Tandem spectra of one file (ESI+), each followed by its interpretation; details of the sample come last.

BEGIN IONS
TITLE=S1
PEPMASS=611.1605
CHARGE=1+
146.9585 5
182.8733 5
287.0551 100 C15H11O6+
287.0869 7
311.0549 16 C17H11O6+
323.0557 16 C18H11O6+
341.0653 56 C18H13O7+
352.9297 5
353.0645 29 C19H13O7+
365.0667 20
371.0755 31 C19H15O8+
377.0665 6
395.0762 63
407.0784 23
419.0760 17
425.0872 54
437.0872 33
443.0972 41 C22H19O10+
449.1040 9
455.0965 35
461.0908 8 C18H21O14+
473.1075 63 C23H21O11+
479.0976 8 C25H19O10+
491.1165 12 C23H23O12+
497.1087 32 C25H21O11+
515.1191 11 C25H23O12+
521.1064 8 C27H21O11+
527.1187 16 C26H23O12+
539.1148 12
557.1283 21 C27H25O13+
575.1359 9
593.1502 7 C27H29O15+
END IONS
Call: Composition C27H31O16+; not identified further. Observed at 3.6 min.

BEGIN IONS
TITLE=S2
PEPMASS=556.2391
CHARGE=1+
57.0206 4
131.0494 16
137.0597 100 C8H9O2+
147.8120 5
153.0541 10 C8H9O3+
157.0523 5
157.0647 21 C11H9O+
161.0596 17
163.0753 19 C10H11O2+
170.1064 5
175.0753 44 C11H11O2+
187.0755 35 C12H11O2+
189.0907 63 C12H13O2+
205.0856 9 C12H13O3+
207.1004 6
217.0855 16 C13H13O3+
235.0982 7
270.0886 6
279.1019 6 C18H15O3+
291.1008 16 C19H15O3+
309.1091 6
311.1267 36
318.9948 6
323.1272 37
341.1379 53
418.4889 6
END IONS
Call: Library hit: C(O)(c1ccc(O)c(OC)c1)C1COC(c2ccc(OC3OC(CO)C(O)C(O)C3O)c(OC)c2)C1CO; C26H34O12; [M+NH4]+. Isomers are not excluded. Observed at 3.6 min.

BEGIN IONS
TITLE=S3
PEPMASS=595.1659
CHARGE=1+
271.0600 52
295.0587 20 C17H11O5+
307.0606 26 C18H11O5+
325.0704 85 C18H13O6+
337.0703 43 C19H13O6+
349.0706 23
355.0811 45 C19H15O7+
361.0723 9
375.0861 6
379.0805 83
391.0820 27
393.0936 5
403.0798 35
409.0919 78
415.0913 5
421.0916 48
427.1024 55 C22H19O9+
428.1182 5
433.1064 12
439.1031 54
445.0998 13 C18H21O13+
457.1128 100 C23H21O10+
463.1021 16 C25H19O9+
475.1159 22
481.1116 34 C25H21O10+
487.1060 6 C20H23O14+
493.1108 9 C26H21O10+
499.1226 22 C25H23O11+
505.1123 17 C27H21O10+
511.1233 23 C26H23O11+
523.1233 29 C27H23O11+
529.1355 9
541.1315 23 C27H25O12+
559.1423 22 C27H27O13+
577.1597 9
580.2419 5
END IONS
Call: C27H30O15, seen as [M+H]+. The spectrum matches Vicenin 2, O=c1cc(-c2ccc(O)cc2)oc2c(C3OC(CO)C(O)C(O)C3O)c(O)c(C3OC(CO)C(O)C(O)C3O)c(O)c12 (MSI level 2). Observed at 3.6 min.

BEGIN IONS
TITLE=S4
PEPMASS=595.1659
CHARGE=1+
69.9464 6
74.0078 6
76.0027 6
271.0603 94 C15H11O5+
271.2872 8
295.0590 12 C17H11O5+
307.0601 23 C18H11O5+
325.0701 88 C18H13O6+
337.0707 41 C19H13O6+
349.0710 27
355.0818 42 C19H15O7+
361.0675 7
365.1017 10 C21H17O6+
373.0735 8
379.0815 72
391.0805 34
403.0794 31
409.0915 71
421.0919 44
427.1026 76 C22H19O9+
433.1158 30
439.1026 46
457.1119 100 C23H21O10+
463.1023 12 C25H19O9+
475.1216 18 C23H23O11+
481.1148 45 C25H21O10+
499.1236 18 C25H23O11+
505.1115 12 C27H21O10+
511.1225 18 C26H23O11+
523.1229 28 C27H23O11+
536.4675 8
541.1335 33 C27H25O12+
559.1445 28 C27H27O13+
577.1539 9 C27H29O14+
END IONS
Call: Composition C27H31O15+; not identified further. Observed at 3.6 min.

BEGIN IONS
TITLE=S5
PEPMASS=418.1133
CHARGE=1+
97.0288 11 C5H5O2+
124.0394 22 C6H6NO2+
145.0282 1
163.0388 100 C9H7O3+
295.0809 11 C14H15O7+
END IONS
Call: Ion formula probably C20H20NO9+. Another ion of the same compound would help confirm this. Observed at 3.7 min.

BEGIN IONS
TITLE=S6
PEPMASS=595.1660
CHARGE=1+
133.0861 4
271.0601 100 C15H11O5+
271.0894 5
307.0610 9 C18H11O5+
321.0677 4 C8H17O13+
325.0692 25 C18H13O6+
337.0719 12 C19H13O6+
349.0719 6
355.0822 9 C19H15O7+
379.0810 26
391.0824 10
403.0833 12
409.0909 28
421.0918 11
423.1987 4
427.1033 25 C22H19O9+
429.5006 4
433.1133 29 C21H21O10+
439.1024 14
448.4539 4
457.1137 32 C23H21O10+
463.1057 8
475.1249 6 C23H23O11+
481.1143 15 C25H21O10+
499.1207 6
505.1106 5 C27H21O10+
523.1321 10
541.1365 11 C27H25O12+
END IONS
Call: Composition C27H31O15+; not identified further. Observed at 3.7 min.

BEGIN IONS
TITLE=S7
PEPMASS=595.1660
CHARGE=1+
53.9556 3
58.0154 3
88.0231 3
97.1051 4
97.1121 3
114.9186 4
169.2153 3
229.7362 4
242.0943 3
271.0325 7
271.0600 100 C15H11O5+
325.0706 14 C18H13O6+
337.0706 6 C19H13O6+
337.3426 7
349.0717 5
355.0814 10 C19H15O7+
379.0800 16
391.0825 5
403.0812 5
409.0905 14
421.0934 10
427.0995 11
433.1133 35 C21H21O10+
439.1010 8
442.7521 4
457.1147 18 C23H21O10+
475.1194 8
END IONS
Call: Composition C27H31O15+; not identified further. Observed at 3.7 min.

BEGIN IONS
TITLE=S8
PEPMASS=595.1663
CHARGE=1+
52.0833 2
54.0408 3
120.1127 3
163.0393 9 C9H7O3+
174.0561 4
271.0600 100 C15H11O5+
295.0598 4
325.0699 7 C18H13O6+
337.0716 6 C19H13O6+
355.0841 3
379.0821 12
409.0927 10
415.0991 8
421.0905 5
427.0160 4 C16H11O14+
427.1028 8 C22H19O9+
433.1129 50 C21H21O10+
439.1014 7
457.1115 10 C23H21O10+
475.1277 4
556.2742 4
559.1421 5 C27H27O13+
END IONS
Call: Composition C27H31O15+; not identified further. Observed at 3.7 min.

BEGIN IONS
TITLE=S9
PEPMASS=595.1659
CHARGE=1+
105.0212 4
158.1655 4
271.0599 100 C15H11O5+
295.0592 15 C17H11O5+
307.0580 9
313.0701 18 C17H13O6+
325.0708 55 C18H13O6+
337.0691 38 C19H13O6+
349.0696 16
355.0827 26 C19H15O7+
361.0717 7
367.0816 10 C20H15O7+
379.0807 58
391.0764 21
397.0910 12 C21H17O8+
403.0810 26
409.0929 49
415.1046 27
421.0921 26
427.1030 50 C22H19O9+
433.1123 82 C21H21O10+
439.1016 34
445.0945 7
457.1139 67 C23H21O10+
475.1218 13 C23H23O11+
481.1145 26 C25H21O10+
493.1128 8 C26H21O10+
499.1234 17 C25H23O11+
505.1148 13 C27H21O10+
511.1247 13 C26H23O11+
523.1240 20 C27H23O11+
526.7088 6
541.1349 14 C27H25O12+
559.1437 18 C27H27O13+
577.1565 6 C27H29O14+
595.1642 17 C27H31O15+ precursor
END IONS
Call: Composition C27H31O15+; not identified further. Observed at 3.8 min.

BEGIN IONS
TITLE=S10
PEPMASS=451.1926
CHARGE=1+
69.0343 5 C4H5O+
85.0290 52 C4H5O2+
97.0288 11 C5H5O2+
103.0393 4 C4H7O3+
127.0391 23 C6H7O3+
140.0706 54 C7H10NO2+
145.0494 38 C6H9O4+
163.0605 23 C6H11O5+
182.0810 83 C9H12NO3+
206.0810 47 C11H12NO3+
236.0923 6 C12H14NO4+
248.0917 14 C13H14NO4+
266.1021 5
284.1115 17 C13H18NO6+
302.1217 35
389.0811 4
451.1947 100 C18H31N2O11+ precursor
END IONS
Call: C18H31N2O11+; most likely C18H27NO11 as [M+NH4]+. No structure assigned. Observed at 3.8 min.

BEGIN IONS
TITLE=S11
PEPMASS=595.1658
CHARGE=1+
295.0599 20 C17H11O5+
307.0598 25 C18H11O5+
325.0704 85 C18H13O6+
337.0702 44 C19H13O6+
349.0704 27
351.0851 4
355.0810 42 C19H15O7+
361.0705 14
365.1018 7 C21H17O6+
367.0805 4 C20H15O7+
373.0702 4
375.0864 6
379.0809 90
391.0808 36
393.0965 5
403.0805 36
409.0915 69
421.0914 49
427.1024 66 C22H19O9+
433.0905 6 C24H17O8+
439.1022 55
445.0922 11 C25H17O8+
457.1128 100 C23H21O10+
463.1018 16 C25H19O9+
475.1221 21
481.1126 38 C25H21O10+
487.0999 7
493.1119 7 C26H21O10+
499.1234 19 C25H23O11+
505.1125 13 C27H21O10+
511.1237 21 C26H23O11+
523.1229 26 C27H23O11+
529.1336 9
541.1337 30 C27H25O12+
559.1442 19 C27H27O13+
577.1541 10
END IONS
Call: [M+H]+, C27H30O15, O=c1cc(-c2ccc(O)cc2)oc2c(C3OC(CO)C(O)C(O)C3O)c(O)c(C3OC(CO)C(O)C(O)C3O)c(O)c12, Vicenin 2 [level 2]. Observed at 3.8 min.

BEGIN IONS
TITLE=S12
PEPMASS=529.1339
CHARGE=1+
123.0442 100 C7H7O2+
137.0234 3
139.0389 44 C7H7O3+
163.0393 6 C9H7O3+
177.0555 3
179.0341 6 C9H7O4+
181.0494 61 C9H9O4+
191.0336 5 C10H7O4+
197.0449 4 C9H9O5+
209.0443 33 C10H9O5+
221.0448 21 C11H9O5+
223.1503 2
247.0602 3
254.2696 2
259.1504 2
261.0387 2
271.0589 4
285.0760 28 C16H13O5+
302.1665 2
313.0705 7 C17H13O6+
325.0712 3
331.0817 14 C17H15O7+
337.0693 5 C19H13O6+
341.0666 3
349.0928 16 C17H17O8+
371.0769 6 C19H15O8+
383.0779 10 C20H15O8+
405.0970 2
447.1090 7 C25H19O8+
END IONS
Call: Composition C26H25O12+; not identified further. Observed at 3.8 min.

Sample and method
Source: Neoblechnum brasiliense
Instrument: Orbitrap Fusion
Setting: botanical garden, adult live plants
Material: leaf
Study: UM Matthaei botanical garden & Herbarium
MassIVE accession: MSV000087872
